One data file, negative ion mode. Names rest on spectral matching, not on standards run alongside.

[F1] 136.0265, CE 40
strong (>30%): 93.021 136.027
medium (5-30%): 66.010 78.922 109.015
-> The ion is C4H2N5O-. Observed at 7.5 min.

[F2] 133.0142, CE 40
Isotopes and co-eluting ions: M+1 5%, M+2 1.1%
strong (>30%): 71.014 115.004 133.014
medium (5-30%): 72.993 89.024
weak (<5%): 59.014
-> Putatively Malic acid (C4H6O5, [M-H]-): O=C(O)CC(O)C(=O)O. Observed at 7.0 min.
Assigned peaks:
133.014: C4H5O5- (precursor)
115.004: C4H3O4- loss of H2O
89.024: C3H5O3- loss of CO2
72.993: C2HO3- loss of C2H4O2
71.014: C3H3O2- loss of CH2O3

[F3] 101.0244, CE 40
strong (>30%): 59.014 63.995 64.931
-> The ion is C4H5O3-. Observed at 7.1 min.
Assigned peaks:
63.995: C4O-•
59.014: C2H3O2- loss of C2H2O

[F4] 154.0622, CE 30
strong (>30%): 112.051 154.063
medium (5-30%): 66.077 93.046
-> The ion is C6H8N3O2-. Observed at 7.0 min.
Assigned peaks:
154.063: C6H8N3O2- (precursor)
112.051: C4H6N3O- loss of C2H2O
93.046: C5H5N2- loss of CH3NO2

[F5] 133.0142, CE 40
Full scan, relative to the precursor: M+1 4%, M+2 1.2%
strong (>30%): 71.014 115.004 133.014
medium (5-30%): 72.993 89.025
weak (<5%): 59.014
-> The ion is C4H5O5-. Observed at 7.1 min.
Assigned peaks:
133.014: C4H5O5- (precursor)
115.004: C4H3O4- loss of H2O
89.025: C3H5O3- loss of CO2
72.993: C2HO3- loss of C2H4O2
71.014: C3H3O2- loss of CH2O3

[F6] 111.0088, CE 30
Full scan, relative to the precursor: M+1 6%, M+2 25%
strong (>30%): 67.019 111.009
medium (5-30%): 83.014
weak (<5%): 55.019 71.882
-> Ion C5H3O3-, likely [M-H]- of C5H4O3; structure open. Observed at 7.2 min.
Possible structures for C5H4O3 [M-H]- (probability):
5-hydroxyfuran-2-carbaldehyde, O=Cc1ccc(O)o1, p=8%
5-hydroxypyran-2-one, O=c1ccc(O)co1, p=8%
4-hydroxy-5-methylidenefuran-2-one, C=C1OC(=O)C=C1O, p=6%
3-hydroxy-2H-pyran-2-one, O=c1occcc1O, p=6%
none of these, p=72%
Assigned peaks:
111.009: C5H3O3- (precursor)
83.014: C4H3O2- loss of CO
67.019: C4H3O- loss of CO2
55.019: C3H3O- loss of C2O2

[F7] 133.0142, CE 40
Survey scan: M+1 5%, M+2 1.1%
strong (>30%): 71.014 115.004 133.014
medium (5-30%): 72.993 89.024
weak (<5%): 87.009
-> The ion is C4H5O5-. Likely class: Hydroxy acids and derivatives. Observed at 7.2 min.
Assigned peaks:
133.014: C4H5O5- (precursor)
115.004: C4H3O4- loss of H2O
89.024: C3H5O3- loss of CO2
72.993: C2HO3- loss of C2H4O2
71.014: C3H3O2- loss of CH2O3

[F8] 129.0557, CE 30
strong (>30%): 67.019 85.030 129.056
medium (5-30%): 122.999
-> The ion is C6H9O3-. Observed at 7.4 min.
Assigned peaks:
129.056: C6H9O3- (precursor)
85.030: C4H5O2- loss of C2H4O
67.019: C4H3O- loss of C2H6O2

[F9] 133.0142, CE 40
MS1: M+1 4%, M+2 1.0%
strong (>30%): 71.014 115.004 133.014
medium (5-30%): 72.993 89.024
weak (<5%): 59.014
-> C4H6O5, seen as [M-H]-. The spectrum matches Malic acid, O=C(O)CC(O)C(=O)O (MSI level 2). Observed at 7.4 min.
Assigned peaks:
133.014: C4H5O5- (precursor)
115.004: C4H3O4- loss of H2O
89.024: C3H5O3- loss of CO2
72.993: C2HO3- loss of C2H4O2
71.014: C3H3O2- loss of CH2O3

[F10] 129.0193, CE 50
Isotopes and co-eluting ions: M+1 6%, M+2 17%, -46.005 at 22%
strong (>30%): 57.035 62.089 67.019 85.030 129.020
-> The ion is C5H5O4-. Observed at 7.0 min.
Assigned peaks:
129.020: C5H5O4- (precursor)
85.030: C4H5O2- loss of CO2
67.019: C4H3O- loss of CH2O3
57.035: C3H5O- loss of C2O3

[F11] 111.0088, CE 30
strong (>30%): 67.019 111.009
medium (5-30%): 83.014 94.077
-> Ion C5H3O3-, likely [M-H]- of C5H4O3; structure open. Observed at 7.0 min.
Possible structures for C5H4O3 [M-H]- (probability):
3-Furoic acid, O=C(O)c1ccoc1, p=18%
5-oxo-2H-furan-3-carbaldehyde, O=CC1=CC(=O)OC1, p=4%
Itaconic anhydride, C=C1CC(=O)OC1=O, p=4%
none of these, p=74%
Assigned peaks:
111.009: C5H3O3- (precursor)
83.014: C4H3O2- loss of CO
67.019: C4H3O- loss of CO2

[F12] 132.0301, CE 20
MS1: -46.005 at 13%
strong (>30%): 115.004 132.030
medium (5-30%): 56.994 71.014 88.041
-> The ion is C4H6NO4-. Observed at 7.2 min.
Assigned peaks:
132.030: C4H6NO4- (precursor)
115.004: C4H3O4- loss of NH3
88.041: C3H6NO2- loss of CO2
71.014: C3H3O2- loss of CH3NO2

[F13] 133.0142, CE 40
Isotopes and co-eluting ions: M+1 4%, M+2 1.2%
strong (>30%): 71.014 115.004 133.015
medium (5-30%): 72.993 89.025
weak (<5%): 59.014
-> The ion is C4H5O5-. Observed at 7.0 min.
Assigned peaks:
133.015: C4H5O5- (precursor)
115.004: C4H3O4- loss of H2O
89.025: C3H5O3- loss of CO2
72.993: C2HO3- loss of C2H4O2
71.014: C3H3O2- loss of CH2O3

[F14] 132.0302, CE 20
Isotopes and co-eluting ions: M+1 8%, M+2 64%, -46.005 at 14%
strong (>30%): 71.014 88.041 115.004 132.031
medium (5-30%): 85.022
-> The ion is C4H6NO4-. Observed at 7.0 min.
Assigned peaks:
132.031: C4H6NO4- (precursor)
115.004: C4H3O4- loss of NH3
88.041: C3H6NO2- loss of CO2
71.014: C3H3O2- loss of CH3NO2

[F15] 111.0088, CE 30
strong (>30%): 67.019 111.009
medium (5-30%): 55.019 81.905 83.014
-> Ion C5H3O3-, likely [M-H]- of C5H4O3; structure open. Observed at 7.3 min.
Possible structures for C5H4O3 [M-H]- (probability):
5-hydroxyfuran-2-carbaldehyde, O=Cc1ccc(O)o1, p=8%
5-hydroxypyran-2-one, O=c1ccc(O)co1, p=8%
4-hydroxy-5-methylidenefuran-2-one, C=C1OC(=O)C=C1O, p=6%
3-hydroxy-2H-pyran-2-one, O=c1occcc1O, p=6%
none of these, p=72%
Assigned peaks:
111.009: C5H3O3- (precursor)
83.014: C4H3O2- loss of CO
67.019: C4H3O- loss of CO2
55.019: C3H3O- loss of C2O2

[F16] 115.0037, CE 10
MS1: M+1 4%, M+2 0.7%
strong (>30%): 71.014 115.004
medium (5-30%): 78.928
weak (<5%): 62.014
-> Ion C4H3O4-, likely [M-H]- of C4H4O4; structure open. Observed at 7.4 min.
Possible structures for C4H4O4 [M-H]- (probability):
Fumaric acid, O=C(O)C=CC(=O)O, p=46%
3-hydroxy-4-oxobut-2-enoic acid, O=CC(O)=CC(=O)O, p=5%
2-methyl-3-oxooxirane-2-carboxylic acid, CC1(C(=O)O)OC1=O, p=4%
none of these, p=45%
Assigned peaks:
115.004: C4H3O4- (precursor)
71.014: C3H3O2- loss of CO2

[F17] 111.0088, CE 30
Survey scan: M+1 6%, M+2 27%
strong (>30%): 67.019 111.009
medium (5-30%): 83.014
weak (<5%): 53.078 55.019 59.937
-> Ion C5H3O3-, likely [M-H]- of C5H4O3; structure open. Observed at 7.1 min.
Possible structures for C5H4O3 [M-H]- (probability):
5-hydroxyfuran-2-carbaldehyde, O=Cc1ccc(O)o1, p=8%
5-hydroxypyran-2-one, O=c1ccc(O)co1, p=8%
4-hydroxy-5-methylidenefuran-2-one, C=C1OC(=O)C=C1O, p=6%
3-hydroxy-2H-pyran-2-one, O=c1occcc1O, p=6%
none of these, p=72%
Assigned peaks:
111.009: C5H3O3- (precursor)
83.014: C4H3O2- loss of CO
67.019: C4H3O- loss of CO2
55.019: C3H3O- loss of C2O2

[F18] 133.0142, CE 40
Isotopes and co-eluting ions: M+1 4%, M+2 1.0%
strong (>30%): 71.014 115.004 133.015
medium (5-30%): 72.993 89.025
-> The ion is C4H5O5-. Observed at 7.3 min.
Assigned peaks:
133.015: C4H5O5- (precursor)
115.004: C4H3O4- loss of H2O
89.025: C3H5O3- loss of CO2
72.993: C2HO3- loss of C2H4O2
71.014: C3H3O2- loss of CH2O3

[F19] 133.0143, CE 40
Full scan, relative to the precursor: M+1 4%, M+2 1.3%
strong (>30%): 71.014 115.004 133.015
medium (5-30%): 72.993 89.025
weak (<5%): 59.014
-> C4H6O5, seen as [M-H]-. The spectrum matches Malic acid, C(=O)(O)CC(O)C(=O)O (MSI level 2). Observed at 7.5 min.
Assigned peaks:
133.015: C4H5O5- (precursor)
115.004: C4H3O4- loss of H2O
89.025: C3H5O3- loss of CO2
72.993: C2HO3- loss of C2H4O2
71.014: C3H3O2- loss of CH2O3

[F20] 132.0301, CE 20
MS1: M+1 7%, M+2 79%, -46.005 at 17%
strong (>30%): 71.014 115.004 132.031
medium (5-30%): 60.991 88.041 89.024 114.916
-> The ion is C4H6NO4-. Observed at 7.0 min.
Assigned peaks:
132.031: C4H6NO4- (precursor)
115.004: C4H3O4- loss of NH3
89.024: C3H5O3- loss of HNCO
88.041: C3H6NO2- loss of CO2
71.014: C3H3O2- loss of CH3NO2

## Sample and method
Acquired on: Thermo Orbitrap Exploris 120
Sample metadata: run type: pooled QC; material: Colon; chromatography: HILIC; Premier ZHILIC column (2.1 × 100 mm, 1.7 μm)
Project: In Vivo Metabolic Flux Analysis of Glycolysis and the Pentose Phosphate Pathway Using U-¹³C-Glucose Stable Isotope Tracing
